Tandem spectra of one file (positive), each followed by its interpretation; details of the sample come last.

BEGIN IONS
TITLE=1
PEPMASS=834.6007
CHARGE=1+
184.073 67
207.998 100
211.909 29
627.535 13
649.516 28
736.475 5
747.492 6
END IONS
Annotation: phosphatidylcholine; PC 40:6; C48H84NO8P; [M+H]+. Eluted at 13.3 min.
Peaks:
- m/z 184.073 C5H15NO4P+
- m/z 627.535 C41H71O4+
- m/z 649.516 C36H74O7P+

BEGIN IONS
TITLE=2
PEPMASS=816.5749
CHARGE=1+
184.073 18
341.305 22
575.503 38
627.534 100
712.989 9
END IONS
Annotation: PG 38:4, C44H79O10P, [M+NH4]+; phosphatidylglycerol (or its isomer BMP) by its class-specific fragments. Eluted at 13.3 min.
Peaks:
- m/z 341.305 C21H41O3+
- m/z 575.503 C37H67O4+
- m/z 627.534 C41H71O4+

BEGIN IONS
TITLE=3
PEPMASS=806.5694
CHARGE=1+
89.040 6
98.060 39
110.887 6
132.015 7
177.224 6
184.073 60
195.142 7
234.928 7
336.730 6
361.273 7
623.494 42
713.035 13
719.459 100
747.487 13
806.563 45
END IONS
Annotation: Fragments are those of a phosphatidylcholine. Mass fits PC 38:6, C46H80NO8P, as [M+H]+. Eluted at 13.3 min.
Peaks:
- m/z 98.060 C5H8NO+
- m/z 184.073 C5H15NO4P+
- m/z 806.563 C46H81NO8P+ precursor

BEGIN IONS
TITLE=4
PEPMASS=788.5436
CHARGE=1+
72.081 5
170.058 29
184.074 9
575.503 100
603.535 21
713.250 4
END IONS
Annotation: Lipid PS 36:2 (C42H78NO10P, [M+H]+); chains and positions are not fixed. Estimated probability 0.94. Eluted at 13.3 min.
Peaks:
- m/z 72.081 C4H10N+
- m/z 170.058 C4H13NO4P+
- m/z 184.074 C5H15NO4P+
- m/z 575.503 C37H67O4+
- m/z 603.535 C39H71O4+

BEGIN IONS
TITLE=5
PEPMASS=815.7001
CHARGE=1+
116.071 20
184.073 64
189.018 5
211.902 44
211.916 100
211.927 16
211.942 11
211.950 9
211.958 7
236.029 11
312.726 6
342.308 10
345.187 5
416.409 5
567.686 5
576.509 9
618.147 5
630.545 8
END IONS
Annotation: sphingomyelin; SM 42:1;O2; C47H95N2O6P; [M+H]+. Only the total of carbons and double bonds is known. Eluted at 13.3 min.
Peaks:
- m/z 116.071 C5H10NO2+
- m/z 184.073 C5H15NO4P+
- m/z 416.409 C25H54NO3+

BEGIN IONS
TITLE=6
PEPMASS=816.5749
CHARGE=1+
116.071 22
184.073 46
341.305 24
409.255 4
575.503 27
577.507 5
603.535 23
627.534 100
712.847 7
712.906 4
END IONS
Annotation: Composition C44H83NO10P+; not identified further. Estimated probability 0.96. Eluted at 13.3 min.
Peaks:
- m/z 116.071 C5H10NO2+
- m/z 184.073 C5H15NO4P+
- m/z 341.305 C21H41O3+
- m/z 575.503 C37H67O4+
- m/z 603.535 C39H71O4+
- m/z 627.534 C41H71O4+

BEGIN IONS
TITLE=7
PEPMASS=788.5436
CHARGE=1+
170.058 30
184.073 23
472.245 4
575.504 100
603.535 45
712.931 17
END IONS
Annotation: phosphatidylserine; PS 36:2; C42H78NO10P; [M+H]+. Sum composition; the individual chains are not resolved. Eluted at 13.4 min.
Peaks:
- m/z 170.058 C4H13NO4P+
- m/z 472.245 C23H39NO7P+
- m/z 575.504 C37H67O4+
- m/z 603.535 C39H71O4+

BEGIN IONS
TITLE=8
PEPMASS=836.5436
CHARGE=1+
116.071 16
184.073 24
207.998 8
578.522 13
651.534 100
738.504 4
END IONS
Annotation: Fragments are those of a phosphatidylserine. Mass fits PS 40:6, C46H78NO10P, as [M+H]+. Only the total of carbons and double bonds is known. Eluted at 13.4 min.
Peaks:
- m/z 116.071 C5H10NO2+

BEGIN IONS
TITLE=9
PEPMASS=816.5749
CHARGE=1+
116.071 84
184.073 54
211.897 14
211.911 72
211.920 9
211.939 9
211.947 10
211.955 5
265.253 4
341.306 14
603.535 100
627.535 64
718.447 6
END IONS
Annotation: Composition C44H83NO10P+; not identified further. Estimated probability 0.91. Eluted at 13.4 min.
Peaks:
- m/z 116.071 C5H10NO2+
- m/z 184.073 C5H15NO4P+
- m/z 265.253 C18H33O+
- m/z 341.306 C21H41O3+
- m/z 603.535 C39H71O4+
- m/z 627.535 C41H71O4+

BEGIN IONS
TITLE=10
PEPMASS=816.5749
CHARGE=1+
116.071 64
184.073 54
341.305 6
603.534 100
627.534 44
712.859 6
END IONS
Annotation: Composition C44H83NO10P+; not identified further. Estimated probability 0.91. Eluted at 13.5 min.
Peaks:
- m/z 116.071 C5H10NO2+
- m/z 184.073 C5H15NO4P+
- m/z 341.305 C21H41O3+
- m/z 603.534 C39H71O4+
- m/z 627.534 C41H71O4+

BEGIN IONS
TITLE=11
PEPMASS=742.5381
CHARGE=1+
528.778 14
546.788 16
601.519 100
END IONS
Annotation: Lipid: PE 36:3 (C41H76NO8P, [M+H]+). Only the total of carbons and double bonds is known. Eluted at 13.5 min.
Peaks:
- m/z 601.519 C39H69O4+

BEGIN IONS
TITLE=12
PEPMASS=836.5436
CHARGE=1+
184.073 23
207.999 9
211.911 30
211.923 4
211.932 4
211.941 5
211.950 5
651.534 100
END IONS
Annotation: phosphatidylserine; PS 40:6; C46H78NO10P; [M+H]+. Only the total of carbons and double bonds is known. Eluted at 13.5 min.

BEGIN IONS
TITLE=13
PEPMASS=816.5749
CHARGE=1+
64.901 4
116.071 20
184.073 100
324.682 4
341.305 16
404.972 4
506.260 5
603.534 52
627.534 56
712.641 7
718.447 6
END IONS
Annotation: Composition C44H83NO10P+; not identified further. Estimated probability 0.91. Eluted at 13.6 min.
Peaks:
- m/z 116.071 C5H10NO2+
- m/z 184.073 C5H15NO4P+
- m/z 341.305 C21H41O3+
- m/z 603.534 C39H71O4+
- m/z 627.534 C41H71O4+

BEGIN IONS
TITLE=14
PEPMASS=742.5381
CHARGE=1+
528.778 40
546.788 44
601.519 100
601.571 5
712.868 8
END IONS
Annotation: phosphatidylethanolamine; PE 36:3; C41H76NO8P; [M+H]+. Eluted at 13.6 min.
Peaks:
- m/z 601.519 C39H69O4+

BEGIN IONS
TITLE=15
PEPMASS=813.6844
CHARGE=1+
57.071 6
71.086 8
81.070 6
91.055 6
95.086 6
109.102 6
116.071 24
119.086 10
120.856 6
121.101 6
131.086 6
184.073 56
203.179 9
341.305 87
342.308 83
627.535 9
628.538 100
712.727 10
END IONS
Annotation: [M+H]+ of SM 42:2;O2, C47H93N2O6P (rule-based lipid annotation). Eluted at 13.7 min.
Peaks:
- m/z 57.071 C4H9+
- m/z 71.086 C5H11+
- m/z 81.070 C6H9+
- m/z 91.055 C7H7+
- m/z 95.086 C7H11+
- m/z 109.102 C8H13+
- m/z 116.071 C5H10NO2+
- m/z 119.086 C9H11+
- m/z 121.101 C9H13+
- m/z 131.086 C10H11+
- m/z 184.073 C5H15NO4P+
- m/z 203.179 C15H23+
- m/z 341.305 C21H41O3+

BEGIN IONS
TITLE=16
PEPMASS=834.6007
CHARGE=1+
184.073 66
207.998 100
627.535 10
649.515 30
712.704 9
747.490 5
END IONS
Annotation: [M+H]+ of PC 40:6, C48H84NO8P (rule-based lipid annotation). Only the total of carbons and double bonds is known. Eluted at 13.7 min.
Peaks:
- m/z 184.073 C5H15NO4P+
- m/z 627.535 C41H71O4+

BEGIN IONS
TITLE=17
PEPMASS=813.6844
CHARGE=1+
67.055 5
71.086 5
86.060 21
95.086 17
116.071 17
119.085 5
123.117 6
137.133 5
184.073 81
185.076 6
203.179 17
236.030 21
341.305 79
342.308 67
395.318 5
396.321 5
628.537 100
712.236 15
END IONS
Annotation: sphingomyelin; SM 42:2;O2; C47H93N2O6P; [M+H]+. Eluted at 13.7 min.
Peaks:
- m/z 67.055 C5H7+
- m/z 71.086 C5H11+
- m/z 86.060 C4H8NO+
- m/z 95.086 C7H11+
- m/z 116.071 C5H10NO2+
- m/z 119.085 C9H11+
- m/z 123.117 C9H15+
- m/z 137.133 C10H17+
- m/z 184.073 C5H15NO4P+
- m/z 203.179 C15H23+
- m/z 341.305 C21H41O3+

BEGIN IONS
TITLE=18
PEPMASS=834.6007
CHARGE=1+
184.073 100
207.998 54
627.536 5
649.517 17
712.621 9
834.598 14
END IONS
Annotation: Level 3: PC 40:6 | C48H84NO8P | [M+H]+. Eluted at 13.8 min.
Peaks:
- m/z 184.073 C5H15NO4P+
- m/z 627.536 C41H71O4+
- m/z 649.517 C36H74O7P+
- m/z 834.598 C48H85NO8P+ precursor

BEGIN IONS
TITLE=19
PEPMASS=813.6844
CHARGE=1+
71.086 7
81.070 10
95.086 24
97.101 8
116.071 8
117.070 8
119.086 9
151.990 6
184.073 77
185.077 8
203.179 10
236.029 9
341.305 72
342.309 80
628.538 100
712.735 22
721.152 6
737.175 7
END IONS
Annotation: SM 42:2;O2, C47H93N2O6P, [M+H]+; sphingomyelin by its class-specific fragments. Eluted at 13.8 min.
Peaks:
- m/z 71.086 C5H11+
- m/z 81.070 C6H9+
- m/z 95.086 C7H11+
- m/z 97.101 C7H13+
- m/z 116.071 C5H10NO2+
- m/z 117.070 C9H9+
- m/z 119.086 C9H11+
- m/z 184.073 C5H15NO4P+
- m/z 203.179 C15H23+
- m/z 341.305 C21H41O3+

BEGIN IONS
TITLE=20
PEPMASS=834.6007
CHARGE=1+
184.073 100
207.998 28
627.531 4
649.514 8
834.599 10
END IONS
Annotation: [M+H]+ of PC 40:6, C48H84NO8P (rule-based lipid annotation). Sum composition; the individual chains are not resolved. Eluted at 13.8 min.
Peaks:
- m/z 184.073 C5H15NO4P+
- m/z 834.599 C48H85NO8P+ precursor

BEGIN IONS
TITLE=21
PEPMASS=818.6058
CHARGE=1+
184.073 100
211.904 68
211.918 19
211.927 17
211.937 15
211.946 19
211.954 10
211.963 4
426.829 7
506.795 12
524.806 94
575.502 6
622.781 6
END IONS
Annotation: Level 3: PC O-40:7 | C48H84NO7P | [M+H]+. Eluted at 13.8 min.
Peaks:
- m/z 184.073 C5H15NO4P+
- m/z 575.502 C37H67O4+

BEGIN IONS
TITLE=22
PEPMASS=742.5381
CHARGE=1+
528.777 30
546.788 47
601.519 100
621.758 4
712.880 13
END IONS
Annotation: Lipid: PE 36:3 (C41H76NO8P, [M+H]+). Eluted at 13.9 min.
Peaks:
- m/z 601.519 C39H69O4+

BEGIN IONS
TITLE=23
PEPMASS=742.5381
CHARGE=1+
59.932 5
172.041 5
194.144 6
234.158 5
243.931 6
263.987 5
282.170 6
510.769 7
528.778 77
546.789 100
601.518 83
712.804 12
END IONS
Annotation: Lipid: PE 36:3 (C41H76NO8P, [M+H]+). Only the total of carbons and double bonds is known. Eluted at 13.9 min.
Peaks:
- m/z 282.170 C15H24NO4+
- m/z 601.518 C39H69O4+

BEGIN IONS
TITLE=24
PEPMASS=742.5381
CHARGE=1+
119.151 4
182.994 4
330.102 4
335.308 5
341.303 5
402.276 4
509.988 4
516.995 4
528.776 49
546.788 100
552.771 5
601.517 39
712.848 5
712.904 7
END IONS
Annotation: Level 3: PE 36:3 | C41H76NO8P | [M+H]+. Only the total of carbons and double bonds is known. Eluted at 14.0 min.
Peaks:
- m/z 402.276 C21H41NO4P+

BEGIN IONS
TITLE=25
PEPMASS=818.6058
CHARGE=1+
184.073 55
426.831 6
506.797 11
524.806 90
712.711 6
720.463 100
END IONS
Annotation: [M+H]+ of PC O-40:7, C48H84NO7P (rule-based lipid annotation). Eluted at 14.0 min.
Peaks:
- m/z 184.073 C5H15NO4P+

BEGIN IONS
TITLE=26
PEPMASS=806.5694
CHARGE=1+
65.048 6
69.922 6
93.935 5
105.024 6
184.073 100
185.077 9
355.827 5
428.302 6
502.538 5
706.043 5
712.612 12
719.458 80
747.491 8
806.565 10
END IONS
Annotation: Lipid: PC 38:6 (C46H80NO8P, [M+H]+). Only the total of carbons and double bonds is known. Eluted at 14.1 min.
Peaks:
- m/z 184.073 C5H15NO4P+
- m/z 806.565 C46H81NO8P+ precursor

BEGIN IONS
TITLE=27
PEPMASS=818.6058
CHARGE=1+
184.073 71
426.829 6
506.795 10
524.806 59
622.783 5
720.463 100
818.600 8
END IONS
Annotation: Lipid: PC O-40:7 (C48H84NO7P, [M+H]+). Eluted at 14.1 min.
Peaks:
- m/z 184.073 C5H15NO4P+
- m/z 818.600 C48H85NO7P+ precursor

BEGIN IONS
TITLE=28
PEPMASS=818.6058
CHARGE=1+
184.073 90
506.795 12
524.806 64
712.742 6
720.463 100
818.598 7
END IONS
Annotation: Level 3: PC O-40:7 | C48H84NO7P | [M+H]+. Only the total of carbons and double bonds is known. Eluted at 14.2 min.
Peaks:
- m/z 184.073 C5H15NO4P+
- m/z 818.598 C48H85NO7P+ precursor

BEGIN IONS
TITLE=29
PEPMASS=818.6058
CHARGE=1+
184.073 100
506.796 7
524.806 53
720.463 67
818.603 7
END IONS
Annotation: [M+H]+ of PC O-40:7, C48H84NO7P (rule-based lipid annotation). Sum composition; the individual chains are not resolved. Eluted at 14.2 min.
Peaks:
- m/z 184.073 C5H15NO4P+
- m/z 818.603 C48H85NO7P+ precursor

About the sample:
Organism or sample type: Saccharomyces cerevisiae
Instrument: Q Exactive
Material: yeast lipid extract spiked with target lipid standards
Method: LC-MS PRM, Q Exactive HF, C18 reverse phase
Title: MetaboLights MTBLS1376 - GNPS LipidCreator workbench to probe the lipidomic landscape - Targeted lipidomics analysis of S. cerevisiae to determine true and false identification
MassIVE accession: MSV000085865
